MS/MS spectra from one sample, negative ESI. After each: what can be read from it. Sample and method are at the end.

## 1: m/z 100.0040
strong (>30%): 41.999 [CNO- (loss of C2H2O2)] 43.000 72.993 [C2HO3- (loss of HCN)] 100.004 [precursor]
medium (5-30%): 56.014 [C2H2NO- (loss of CO2)] 61.988
Annotation?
Composition C3H2NO3-; not identified further. RT = 3.8 min CE 77.

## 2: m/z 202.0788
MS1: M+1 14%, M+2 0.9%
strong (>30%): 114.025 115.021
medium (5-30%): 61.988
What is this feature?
Not annotated. RT = 4.6 min CE 77.

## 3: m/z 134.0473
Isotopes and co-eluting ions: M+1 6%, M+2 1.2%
strong (>30%): 134.047 [precursor]
medium (5-30%): 107.036 [C4H3N4- (loss of HCN)]
weak (<5%): 65.015 [C3HN2- (loss of C2H3N3)] 68.025 92.025 [C4H2N3- (loss of CH2N2)]
Which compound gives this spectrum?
Adenine, Nc1nc[nH]c2ncnc1-2; C5H5N5, [M-H]-. No standard was run. RT = 5.0 min CE 77.
Candidates for C5H5N5 [M-H]-, with the chance of each: Adenine, Nc1nc[nH]c2ncnc1-2 0.95 | none of these 0.05

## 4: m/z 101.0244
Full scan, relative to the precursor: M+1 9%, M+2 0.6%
strong (>30%): 57.035 [C3H5O- (loss of CO2)] 101.024 [precursor]
weak (<5%): 55.019 [C3H3O- (loss of CH2O2)] 71.014 [C3H3O2- (loss of CH2O)] 73.030 [C3H5O2- (loss of CO)] 83.014 [C4H3O2- (loss of H2O)]
Identity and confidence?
Composition C4H5O3-; not identified further. May be an in-source fragment. RT = 4.7 min CE 77.

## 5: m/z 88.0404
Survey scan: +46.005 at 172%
strong (>30%): 43.019 [C2H3O- (loss of CH3NO)] 88.040 [precursor]
medium (5-30%): 41.003 [C2HO- (loss of CH5NO)] 59.014 [C2H3O2- (loss of CH3N)] 71.014 [C3H3O2- (loss of NH3)]
What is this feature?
Composition C3H6NO2-; not identified further. May be an in-source fragment. RT = 5.2 min CE 77.

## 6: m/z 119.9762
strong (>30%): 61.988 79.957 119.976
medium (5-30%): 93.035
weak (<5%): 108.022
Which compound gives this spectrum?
Composition C2H2NO3S-; not identified further. RT = 2.5 min CE 77.

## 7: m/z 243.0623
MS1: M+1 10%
strong (>30%): 153.031 [C6H5N2O3- (loss of C3H6O3)]
medium (5-30%): 110.025 [C5H4NO2- (loss of C4H7NO4)] 111.020 [C4H3N2O2- from *c1cnc(O)nc1O] 140.035 [C6H6NO3- (loss of C3H5NO3)] 183.041 [C7H7N2O4- (loss of C2H4O2)] 243.062 [precursor]
Identity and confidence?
Level 2: Pseudouridine | C9H12N2O6 | [M-H]- | OCC1OC(c2cnc(O)nc2O)C(O)C1O. RT = 4.7 min CE 77.

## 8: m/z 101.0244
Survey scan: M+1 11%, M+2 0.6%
strong (>30%): 57.035 [C3H5O- (loss of CO2)] 101.024 [precursor]
weak (<5%): 55.019 [C3H3O- (loss of CH2O2)] 73.030 [C3H5O2- (loss of CO)] 83.014 [C4H3O2- (loss of H2O)]
What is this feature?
Composition C4H5O3-; not identified further. RT = 4.1 min CE 77.

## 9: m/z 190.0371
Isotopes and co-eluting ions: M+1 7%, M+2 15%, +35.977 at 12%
strong (>30%): 147.031 190.037 [precursor]
medium (5-30%): 50.004 [C3N- (loss of C4H4N4O2)] 66.010 119.036 [C5H3N4- (loss of C2HNO2)] 144.021 148.015
weak (<5%): 61.988 65.015 [C3HN2- (loss of C4H3N3O2)] 68.014 [C3H2NO- (loss of C4H2N4O)] 92.025 [C4H2N3- (loss of C3H2N2O2)]
Identity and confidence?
Likely formula C7H5N5O2 ([M-H]-, ion C7H4N5O2-). RT = 3.7 min CE 77.
Candidates for C7H5N5O2 [M-H]-, with the chance of each: 2-amino-4-oxo-1H-pteridine-6-carbaldehyde, Nc1nc(=O)c2nc(C=O)cnc2[nH]1 0.35 | 7-amino-8H-pyrazino[2,3-e][1,3]diazepine-5,9-dione, Nc1nc(=O)c2nccnc2c(=O)[nH]1 0.09 | ADG, NC(=O)C1=C2C(=O)N=C(N)N=C2N=C1 0.04 | 2-amino-7-methylpteridine-4,6-dione, CC1=NC2=NC(N)=NC(=O)C2=NC1=O 0.04 | none of these 0.48

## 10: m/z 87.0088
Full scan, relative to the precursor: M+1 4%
strong (>30%): 87.009 [precursor]
medium (5-30%): 41.003 [C2HO- (loss of CH2O2)]
weak (<5%): 43.019 [C2H3O- (loss of CO2)] 59.014 [C2H3O2- (loss of CO)] 59.985 65.937 72.993 [C2HO3- (loss of CH2)] 82.020
Best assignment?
Composition C3H3O3-; not identified further. RT = 3.7 min CE 77.

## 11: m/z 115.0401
strong (>30%): 71.014 [C3H3O2- (loss of C2H4O)]
medium (5-30%): 41.003 [C2HO- (loss of C3H6O2)] 43.019 [C2H3O- (loss of C3H4O2)] 44.998 [CHO2- (loss of C4H6O)] 71.050 [C4H7O- (loss of CO2)]
weak (<5%): 115.040 [precursor]
What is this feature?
Composition C5H7O3-; not identified further. RT = 4.0 min CE 77.

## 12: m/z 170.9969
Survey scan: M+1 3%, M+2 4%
strong (>30%): 96.960 [HO4S- (loss of C3H6O2)] 170.997 [precursor]
medium (5-30%): 79.957
weak (<5%): 59.014 [C2H3O2- (loss of CH4O4S)]
What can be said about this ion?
Composition C3H7O6S-; not identified further. RT = 2.3 min CE 77.

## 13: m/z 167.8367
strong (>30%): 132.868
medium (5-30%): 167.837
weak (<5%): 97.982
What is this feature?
Unknown. RT = 3.9 min CE 77.

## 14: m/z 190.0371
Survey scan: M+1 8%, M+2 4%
strong (>30%): 147.031 190.037 [precursor]
medium (5-30%): 50.004 [C3N- (loss of C4H4N4O2)] 66.010 119.036 [C5H3N4- (loss of C2HNO2)] 144.867 148.015
weak (<5%): 92.025 [C4H2N3- (loss of C3H2N2O2)] 144.021
What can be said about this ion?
Composition C7H4N5O2-; not identified further. Class: Pteridines and derivatives. RT = 4.3 min CE 77.

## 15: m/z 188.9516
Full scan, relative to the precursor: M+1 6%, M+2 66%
strong (>30%): 144.962 [C6H3Cl2- (loss of CO2)]
medium (5-30%): 59.014
weak (<5%): 72.073 184.986
Annotation?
Likely formula C7H4Cl2O2 ([M-H]-, ion C7H3Cl2O2-). RT = 3.7 min CE 77.
Candidates for C7H4Cl2O2 [M-H]-, with the chance of each: 2,4-Dichlorobenzoic acid, O=C(O)c1ccc(Cl)cc1Cl 0.41 | 2,5-dichlorobenzoic acid, O=C(O)c1cc(Cl)ccc1Cl 0.13 | 3,4-dichlorobenzoic acid, O=C(O)c1ccc(Cl)c(Cl)c1 0.12 | none of these 0.34

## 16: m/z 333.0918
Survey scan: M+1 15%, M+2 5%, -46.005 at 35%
strong (>30%): 255.114 [C15H15N2O2- (loss of CH2O2S)]
medium (5-30%): 61.988 137.072 [C7H9N2O- (loss of C9H8O3S)] 149.036 [C7H5N2O2- (loss of C9H12O2S)] 171.060 [C7H11N2OS- (loss of C9H6O3)] 171.093 [C11H11N2- (loss of C5H6O4S)] 176.072 [C10H10NO2- (loss of C6H7NO2S)] 211.124 [C14H15N2- (loss of C2H2O4S)]
Best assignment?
Composition C16H17N2O4S-; not identified further. RT = 3.1 min CE 77.

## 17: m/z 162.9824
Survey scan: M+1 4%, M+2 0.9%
strong (>30%): 118.993 [C2F5- (loss of CO2)]
Which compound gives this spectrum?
PFPrA, O=C(O)C(F)(F)C(F)(F)F; C3HF5O2, [M-H]-. No standard was run. Class: Alkyl halides. RT = 3.7 min CE 77.
Candidates for C3HF5O2 [M-H]-, with the chance of each: PFPrA, O=C(O)C(F)(F)C(F)(F)F 0.93 | none of these 0.07

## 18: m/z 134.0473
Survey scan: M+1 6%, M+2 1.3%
strong (>30%): 134.047 [precursor]
medium (5-30%): 107.036 [C4H3N4- (loss of HCN)]
weak (<5%): 65.015 [C3HN2- (loss of C2H3N3)] 68.025 92.025 [C4H2N3- (loss of CH2N2)]
What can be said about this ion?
Adenine, Nc1nc[nH]c2ncnc1-2; C5H5N5, [M-H]-. No standard was run. RT = 4.0 min CE 77.
Candidates for C5H5N5 [M-H]-, with the chance of each: Adenine, Nc1nc[nH]c2ncnc1-2 0.95 | none of these 0.05

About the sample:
Organism or sample type: Mus musculus
Instrument: Thermo orbitrap exploris 240
Time: 24 h
Treatment: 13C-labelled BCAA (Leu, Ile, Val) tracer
Material: differentiated brown adipocytes
Genotype: control (empty vector)
Sample metadata: Cell
Project: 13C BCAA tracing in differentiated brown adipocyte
